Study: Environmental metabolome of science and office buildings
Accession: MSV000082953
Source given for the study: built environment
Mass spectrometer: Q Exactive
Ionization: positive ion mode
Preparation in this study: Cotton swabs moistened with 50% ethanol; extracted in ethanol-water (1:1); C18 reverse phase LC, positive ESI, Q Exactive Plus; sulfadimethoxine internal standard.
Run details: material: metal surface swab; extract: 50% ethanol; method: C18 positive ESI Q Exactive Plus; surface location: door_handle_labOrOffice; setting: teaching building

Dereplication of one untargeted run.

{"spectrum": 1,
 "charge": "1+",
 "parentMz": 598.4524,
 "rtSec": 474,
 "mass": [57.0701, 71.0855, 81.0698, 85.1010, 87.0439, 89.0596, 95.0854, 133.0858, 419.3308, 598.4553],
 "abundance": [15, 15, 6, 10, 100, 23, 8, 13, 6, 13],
 "assignment": ["C4H9+", "C5H11+", "C6H9+", "C6H13+", "C4H7O2+", "C4H9O2+", "C7H11+", "C6H13O3+", "", "precursor"]}
C30H64NO10+; most likely C30H60O10 as [M+NH4]+. No structure assigned. Confidence 0.98.

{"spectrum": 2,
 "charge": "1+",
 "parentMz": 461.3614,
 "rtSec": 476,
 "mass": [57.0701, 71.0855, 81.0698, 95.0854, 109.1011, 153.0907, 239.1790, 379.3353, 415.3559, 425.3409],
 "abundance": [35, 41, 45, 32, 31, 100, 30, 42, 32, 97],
 "assignment": ["C4H9+", "C5H11+", "C6H9+", "C7H11+", "C8H13+", "C9H13O2+", "C18H23+", "C28H43+ (CH6O4 lost)", "C28H47O2+ (CH2O2 lost)", "C29H45O2+ (2 H2O lost)"]}
C29H49O4+; most likely C29H48O4 as [M+H]+. No structure assigned. Class: Steroids and steroid derivatives. Confidence 0.88.

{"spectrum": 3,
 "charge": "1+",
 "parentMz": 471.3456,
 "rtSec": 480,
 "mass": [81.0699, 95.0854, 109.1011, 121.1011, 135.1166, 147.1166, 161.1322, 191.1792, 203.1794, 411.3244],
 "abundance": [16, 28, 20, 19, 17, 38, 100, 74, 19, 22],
 "assignment": ["C6H9+", "C7H11+", "C8H13+", "C9H13+", "C10H15+", "C11H15+", "C12H17+", "C14H23+", "C15H23+", "C28H43O2+ (C2H4O2 lost)"]}
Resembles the [M+H]+ spectrum of Ursolic acid 3-acetate (CC(=O)OC1CCC2(C)C(CCC3(C)C2CC=C2C4C(C)C(C)CCC4(C(=O)O)CCC23C)C1(C)C, m/z 499.3782); the precursor differs by -C2H4. Formula C30H46O4, [M+H]+. The formula is firmer than the structure.
